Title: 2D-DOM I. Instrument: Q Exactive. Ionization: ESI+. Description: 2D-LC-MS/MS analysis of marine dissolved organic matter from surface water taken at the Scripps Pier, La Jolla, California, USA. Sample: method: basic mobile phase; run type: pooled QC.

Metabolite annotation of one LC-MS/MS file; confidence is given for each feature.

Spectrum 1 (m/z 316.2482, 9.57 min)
203.1796;100 C15H23+,109.1016;35 C8H13+,121.1015;26 C9H13+,125.0963;24 C8H13O+,221.1901;15 C15H25O+,81.0705;14 C6H9+,95.0860;13 C7H11+,267.1954;10 C16H27O3+,123.1171;9 C9H15+,107.0859;8 C8H11+,139.1118;8 C9H15O+,135.1169;7 C10H15+,249.1848;7 C16H25O2+,173.1173;7 C9H17O3+,147.1169;6 C11H15+,83.0861;6 C6H11+,205.1950;5 C15H25+,298.2742;5,299.2220;4 C17H31O4+,231.1741;4,93.0704;4,133.1017;3
Identity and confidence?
C17H34NO4+; most likely C17H30O4 as [M+NH4]+. No structure assigned. Estimated probability 0.92.

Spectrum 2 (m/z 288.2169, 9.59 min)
221.1537;100 C14H21O2+,239.1643;69 C14H23O3+,257.1748;58 C14H25O4+,175.1483;20 C13H19+,193.1587;15 C13H21O+,203.1433;14 C14H19O+,271.1916;14 C15H27O4+,185.1327;12 C14H17+,270.2431;10,237.9098;10,183.1745;9 C12H23O+,253.1805;8 C15H25O3+,123.0807;7 C8H11O+,95.0860;7 C7H11+,119.0859;6 C9H11+,118.0868;5,109.1017;5 C8H13+,227.2216;5,107.0859;4 C8H11+,81.0706;4,137.0966;4,97.0654;4
Identity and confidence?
Composition C15H30NO4+; not identified further. Estimated probability 1.00.

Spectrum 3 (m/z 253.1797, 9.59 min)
253.1786;100 C15H25O3+ (precursor),221.1540;92 C14H21O2+,175.1483;82 C13H19+,225.1852;74 C14H25O2+,225.1122;63,133.1014;57 C10H13+,95.0861;56 C7H11+,109.0289;55 C6H5O2+,161.0961;48,203.1430;45 C14H19O+,189.0909;42,119.0857;39 C9H11+,81.0706;38 C6H9+,185.1325;37 C14H17+,107.0862;36 C8H11+,193.1590;34 C13H21O+,109.1015;33 C8H13+,189.1635;33 C14H21+,105.0703;31 C8H9+,179.1067;30 C11H15O2+,111.0807;29 C7H11O+,93.0703;24 C7H9+
What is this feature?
Composition C15H25O3+; not identified further. Estimated probability 1.00.

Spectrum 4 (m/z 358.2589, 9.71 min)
291.1956;100 C18H27O3+,263.2008;88 C17H27O2+,309.2057;62 C18H29O4+,109.0653;48 C7H9O+,119.0859;32 C9H11+,137.0963;28 C9H13O+,121.1016;25 C9H13+,273.1847;24 C18H25O2+,109.1016;23 C8H13+,327.2173;22 C18H31O5+,165.0910;20 C10H13O2+,201.1124;20 C10H17O4+,227.1796;19 C17H23+,95.0861;19 C7H11+,81.0705;18 C6H9+,309.1256;17,245.1903;17 C17H25O+,123.0806;16 C8H11O+,135.1171;15 C10H15+,95.0497;15 C6H7O+,323.2208;15,107.0859;13 C8H11+
Which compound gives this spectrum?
Composition C19H36NO5+; not identified further. Estimated probability 1.00.

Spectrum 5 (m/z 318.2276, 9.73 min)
255.1592;100 C14H23O4+,167.1431;31 C11H19O+,270.2794;30,237.1488;28 C14H21O3+,269.1749;24 C15H25O4+,219.1377;9 C14H19O2+,209.1536;8 C13H21O2+,173.1326;7 C13H17+,95.0862;7 C7H11+,88.0761;6,115.0395;6 C5H7O3+,201.1274;6 C14H17O+,107.0861;6 C8H11+,113.0600;5 C6H9O2+,286.1559;5,169.1589;5 C11H21O+,118.0865;5,241.1803;5 C14H25O3+,149.1329;5 C11H17+,81.0705;4 C6H9+,181.1590;4,122.0814;4
Annotation?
C16H32NO5+; most likely C16H28O5 as [M+NH4]+. No structure assigned. Estimated probability 0.93.
Possible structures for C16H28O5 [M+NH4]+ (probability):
33% dimethyl 3-oxotetradecanedioate, COC(=O)CCCCCCCCCCC(=O)CC(=O)OC
67% none of these

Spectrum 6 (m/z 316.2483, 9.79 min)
267.1957;100 C16H27O3+,249.1850;10 C16H25O2+,239.2010;8 C15H27O2+,203.1798;7 C15H23+,298.2738;7,95.0860;7 C7H11+,81.0706;6 C6H9+,147.1168;6 C11H15+,121.1018;5 C9H13+,107.0860;4 C8H11+,116.0709;4,111.0809;4,109.1018;4,85.0654;3,225.1859;3,123.1173;3,135.1171;3,112.1126;3,221.1909;3,298.1562;3,97.0655;3,133.1017;2
Which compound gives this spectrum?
C17H34NO4+; most likely C17H30O4 as [M+NH4]+. No structure assigned. Estimated probability 0.96.

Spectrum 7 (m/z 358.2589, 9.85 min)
291.1955;100 C18H27O3+,309.2061;85 C18H29O4+,263.2005;16 C17H27O2+,273.1848;11 C18H25O2+,137.0962;8 C9H13O+,121.1010;7 C9H13+,95.0861;6 C7H11+,81.0706;6 C6H9+,107.0859;6 C8H11+,109.1016;6 C8H13+,255.1752;6 C18H23O+,135.1170;5 C10H15+,171.1171;5 C13H15+,340.2668;5,264.2694;5,149.1325;5 C11H17+,97.0653;4 C6H9O+,249.1854;4 C16H25O2+,177.1275;4 C12H17O+,159.1169;4 C12H15+,123.0804;4,133.1016;4
What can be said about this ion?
C19H36NO5+; most likely C19H32O5 as [M+NH4]+. No structure assigned. Estimated probability 0.95.

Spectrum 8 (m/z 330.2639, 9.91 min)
109.1016;100 C8H13+,217.1953;84 C16H25+,135.1170;82 C10H15+,281.2112;72 C17H29O3+,235.2058;55 C16H27O+,121.1015;42 C9H13+,81.0705;34 C6H9+,139.1119;32 C9H15O+,95.0861;31 C7H11+,123.1171;28 C9H15+,173.1175;25 C9H17O3+,263.2007;24 C17H27O2+,187.1332;15 C10H19O3+,93.0705;12 C7H9+,83.0862;12 C6H11+,107.0860;11 C8H11+,133.1014;9 C10H13+,149.1325;9 C11H17+,161.1327;8 C12H17+,97.1017;8 C7H13+,299.2218;8 C17H31O4+,245.1902;8 C17H25O+
Annotation?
C18H36NO4+; most likely C18H32O4 as [M+NH4]+. No structure assigned. Estimated probability 0.99.
